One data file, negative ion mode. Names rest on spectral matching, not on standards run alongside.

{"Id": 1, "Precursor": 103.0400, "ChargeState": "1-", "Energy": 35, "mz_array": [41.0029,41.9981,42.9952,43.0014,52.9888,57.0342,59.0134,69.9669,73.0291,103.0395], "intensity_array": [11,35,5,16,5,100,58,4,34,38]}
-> Composition C4H7O3-; not identified further. (p = 1.00). Observed at 613 s.
Peak formulas, by exact mass: 103.0395 C4H7O3- (precursor) | 73.0291 C3H5O2- | 59.0134 C2H3O2- | 57.0342 C3H5O- | 41.0029 C2HO-

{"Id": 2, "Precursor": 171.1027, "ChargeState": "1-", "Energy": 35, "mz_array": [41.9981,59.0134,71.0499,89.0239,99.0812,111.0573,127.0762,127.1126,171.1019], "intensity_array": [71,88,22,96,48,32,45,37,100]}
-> Composition C9H15O3-; not identified further. (p = 1.00). Observed at 614 s.
Peak formulas, by exact mass: 171.1019 C9H15O3- (precursor) | 127.1126 C8H15O- | 127.0762 C7H11O2- | 99.0812 C6H11O- | 89.0239 C3H5O3- | 71.0499 C4H7O- | 59.0134 C2H3O2-

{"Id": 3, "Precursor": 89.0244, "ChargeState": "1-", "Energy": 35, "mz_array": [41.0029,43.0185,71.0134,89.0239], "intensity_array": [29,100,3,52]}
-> Composition C3H5O3-; not identified further. May be an in-source fragment. (p = 1.00). Observed at 615 s.
Peak formulas, by exact mass: 89.0239 C3H5O3- (precursor) | 43.0185 C2H3O- | 41.0029 C2HO-

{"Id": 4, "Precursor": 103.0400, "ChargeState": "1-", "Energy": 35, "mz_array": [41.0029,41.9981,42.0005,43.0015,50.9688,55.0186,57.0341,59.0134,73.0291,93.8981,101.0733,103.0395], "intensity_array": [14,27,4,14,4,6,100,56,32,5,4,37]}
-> Composition C4H7O3-; not identified further. (p = 1.00). Observed at 618 s.
Peak formulas, by exact mass: 103.0395 C4H7O3- (precursor) | 73.0291 C3H5O2- | 59.0134 C2H3O2- | 57.0341 C3H5O- | 55.0186 C3H3O- | 41.0029 C2HO-

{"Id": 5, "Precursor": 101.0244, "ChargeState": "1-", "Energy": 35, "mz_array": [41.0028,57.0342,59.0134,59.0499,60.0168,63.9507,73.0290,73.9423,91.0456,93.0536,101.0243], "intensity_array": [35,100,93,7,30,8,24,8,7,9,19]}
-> Composition C4H5O3-; not identified further. (p = 1.00). Observed at 618 s.
Peak formulas, by exact mass: 101.0243 C4H5O3- (precursor) | 73.0290 C3H5O2- | 59.0134 C2H3O2- | 57.0342 C3H5O- | 41.0028 C2HO-

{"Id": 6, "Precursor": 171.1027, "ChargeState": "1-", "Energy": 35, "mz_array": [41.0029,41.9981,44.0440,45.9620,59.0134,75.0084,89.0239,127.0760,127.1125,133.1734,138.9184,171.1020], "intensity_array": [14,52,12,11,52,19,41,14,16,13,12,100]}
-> Composition C9H15O3-; not identified further. (p = 1.00). Observed at 619 s.
Peak formulas, by exact mass: 171.1020 C9H15O3- (precursor) | 127.1125 C8H15O- | 127.0760 C7H11O2- | 89.0239 C3H5O3- | 75.0084 C2H3O3- | 59.0134 C2H3O2- | 41.0029 C2HO-

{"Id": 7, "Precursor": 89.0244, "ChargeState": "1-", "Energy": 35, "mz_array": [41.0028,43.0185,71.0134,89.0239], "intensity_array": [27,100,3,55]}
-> Composition C3H5O3-; not identified further. May be an in-source fragment. (p = 1.00). Observed at 620 s.
Peak formulas, by exact mass: 89.0239 C3H5O3- (precursor) | 43.0185 C2H3O- | 41.0028 C2HO-

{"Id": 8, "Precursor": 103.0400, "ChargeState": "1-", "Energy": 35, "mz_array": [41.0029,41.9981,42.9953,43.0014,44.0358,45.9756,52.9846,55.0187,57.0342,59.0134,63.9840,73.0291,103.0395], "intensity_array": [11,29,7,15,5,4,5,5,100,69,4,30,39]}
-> Composition C4H7O3-; not identified further. (p = 1.00). Observed at 623 s.
Peak formulas, by exact mass: 103.0395 C4H7O3- (precursor) | 73.0291 C3H5O2- | 59.0134 C2H3O2- | 57.0342 C3H5O- | 55.0187 C3H3O- | 41.0029 C2HO-

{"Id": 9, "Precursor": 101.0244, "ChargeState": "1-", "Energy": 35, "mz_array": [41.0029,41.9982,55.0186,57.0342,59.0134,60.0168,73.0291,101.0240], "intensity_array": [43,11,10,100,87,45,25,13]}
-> Composition C4H5O3-; not identified further. (p = 1.00). Observed at 623 s.
Peak formulas, by exact mass: 101.0240 C4H5O3- (precursor) | 73.0291 C3H5O2- | 59.0134 C2H3O2- | 57.0342 C3H5O- | 55.0186 C3H3O- | 41.0029 C2HO-

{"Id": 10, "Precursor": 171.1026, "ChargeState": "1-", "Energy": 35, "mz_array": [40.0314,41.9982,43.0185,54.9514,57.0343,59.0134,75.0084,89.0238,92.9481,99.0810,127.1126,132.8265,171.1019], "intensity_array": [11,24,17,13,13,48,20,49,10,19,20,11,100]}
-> Composition C9H15O3-; not identified further. (p = 1.00). Observed at 624 s.
Peak formulas, by exact mass: 171.1019 C9H15O3- (precursor) | 127.1126 C8H15O- | 99.0810 C6H11O- | 89.0238 C3H5O3- | 75.0084 C2H3O3- | 59.0134 C2H3O2- | 57.0343 C3H5O- | 43.0185 C2H3O-

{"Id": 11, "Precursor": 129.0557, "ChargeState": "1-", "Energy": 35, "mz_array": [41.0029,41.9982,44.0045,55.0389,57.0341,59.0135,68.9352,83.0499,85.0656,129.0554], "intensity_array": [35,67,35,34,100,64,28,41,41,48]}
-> Composition C6H9O3-; not identified further. (p = 1.00). Observed at 624 s.
Peak formulas, by exact mass: 129.0554 C6H9O3- (precursor) | 85.0656 C5H9O- | 83.0499 C5H7O- | 59.0135 C2H3O2- | 57.0341 C3H5O- | 41.0029 C2HO-

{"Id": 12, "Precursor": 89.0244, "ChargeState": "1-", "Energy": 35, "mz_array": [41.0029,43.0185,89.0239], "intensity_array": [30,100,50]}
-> Composition C3H5O3-; not identified further. May be an in-source fragment. (p = 1.00). Observed at 625 s.
Peak formulas, by exact mass: 89.0239 C3H5O3- (precursor) | 43.0185 C2H3O- | 41.0029 C2HO-

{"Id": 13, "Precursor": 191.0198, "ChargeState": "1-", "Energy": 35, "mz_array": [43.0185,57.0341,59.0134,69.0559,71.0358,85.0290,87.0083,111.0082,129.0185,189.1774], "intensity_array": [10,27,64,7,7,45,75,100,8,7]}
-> Putatively Citric acid (C6H8O7, [M-H]-): O=C(O)CC(O)(CC(=O)O)C(=O)O Regioisomers cannot be ruled out by MS2. Observed at 626 s.
Peak formulas, by exact mass: 129.0185 C5H5O4- | 111.0082 C5H3O3- | 87.0083 C3H3O3- | 85.0290 C4H5O2- | 59.0134 C2H3O2- acetate or sugar cross-ring ion | 57.0341 C3H5O- | 43.0185 C2H3O-

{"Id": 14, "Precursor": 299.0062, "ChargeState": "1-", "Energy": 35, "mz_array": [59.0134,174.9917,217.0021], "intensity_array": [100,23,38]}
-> Not annotated. Observed at 626 s.

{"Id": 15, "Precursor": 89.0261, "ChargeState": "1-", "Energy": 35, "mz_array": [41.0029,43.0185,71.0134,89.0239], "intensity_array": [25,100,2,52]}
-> Composition C3H5O3-; not identified further. (p = 0.92). Observed at 626 s.
Peak formulas, by exact mass: 89.0239 C3H5O3- (precursor) | 43.0185 C2H3O- | 41.0029 C2HO-

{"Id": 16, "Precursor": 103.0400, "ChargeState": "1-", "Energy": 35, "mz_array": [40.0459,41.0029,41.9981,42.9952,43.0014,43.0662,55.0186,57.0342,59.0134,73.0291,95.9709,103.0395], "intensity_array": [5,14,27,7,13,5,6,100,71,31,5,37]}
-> Composition C4H7O3-; not identified further. (p = 1.00). Observed at 627 s.
Peak formulas, by exact mass: 103.0395 C4H7O3- (precursor) | 73.0291 C3H5O2- | 59.0134 C2H3O2- | 57.0342 C3H5O- | 55.0186 C3H3O- | 41.0029 C2HO-

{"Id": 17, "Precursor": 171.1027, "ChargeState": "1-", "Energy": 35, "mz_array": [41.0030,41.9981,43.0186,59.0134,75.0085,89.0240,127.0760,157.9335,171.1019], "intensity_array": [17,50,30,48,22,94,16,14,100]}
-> Composition C9H15O3-; not identified further. (p = 1.00). Observed at 628 s.
Peak formulas, by exact mass: 171.1019 C9H15O3- (precursor) | 127.0760 C7H11O2- | 89.0240 C3H5O3- | 75.0085 C2H3O3- | 59.0134 C2H3O2- | 43.0186 C2H3O- | 41.0030 C2HO-

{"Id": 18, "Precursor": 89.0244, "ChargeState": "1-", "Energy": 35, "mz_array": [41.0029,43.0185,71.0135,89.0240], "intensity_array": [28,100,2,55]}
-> Composition C3H5O3-; not identified further. May be an in-source fragment. (p = 1.00). Observed at 629 s.
Peak formulas, by exact mass: 89.0240 C3H5O3- (precursor) | 43.0185 C2H3O- | 41.0029 C2HO-

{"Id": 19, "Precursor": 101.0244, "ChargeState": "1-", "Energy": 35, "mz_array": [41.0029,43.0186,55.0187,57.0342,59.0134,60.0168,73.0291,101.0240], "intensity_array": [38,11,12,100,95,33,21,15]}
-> Composition C4H5O3-; not identified further. (p = 1.00). Observed at 630 s.
Peak formulas, by exact mass: 101.0240 C4H5O3- (precursor) | 73.0291 C3H5O2- | 59.0134 C2H3O2- | 57.0342 C3H5O- | 55.0187 C3H3O- | 43.0186 C2H3O- | 41.0029 C2HO-

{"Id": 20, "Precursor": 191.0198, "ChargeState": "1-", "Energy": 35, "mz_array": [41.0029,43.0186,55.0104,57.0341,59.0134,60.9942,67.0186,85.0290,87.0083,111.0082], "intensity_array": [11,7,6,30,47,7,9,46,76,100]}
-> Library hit: Citric acid; C6H8O7; [M-H]-; O=C(O)CC(O)(CC(=O)O)C(=O)O. Observed at 631 s.
Peak formulas, by exact mass: 111.0082 C5H3O3- | 87.0083 C3H3O3- | 85.0290 C4H5O2- | 67.0186 C4H3O- | 59.0134 C2H3O2- acetate or sugar cross-ring ion | 57.0341 C3H5O- | 43.0186 C2H3O- | 41.0029 C2HO-

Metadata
Organism or sample type: Homo sapiens
Instrument: Thermo Orbitrap Fusion Lumos Tribrid
Study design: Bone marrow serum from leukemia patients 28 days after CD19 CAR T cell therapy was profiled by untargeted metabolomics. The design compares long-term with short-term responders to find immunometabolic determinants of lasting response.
Method: HILIC negative
Material: bone marrow serum
Treatment: CD19 CAR T cell therapy
Time: day 28 after CAR T infusion
Clinical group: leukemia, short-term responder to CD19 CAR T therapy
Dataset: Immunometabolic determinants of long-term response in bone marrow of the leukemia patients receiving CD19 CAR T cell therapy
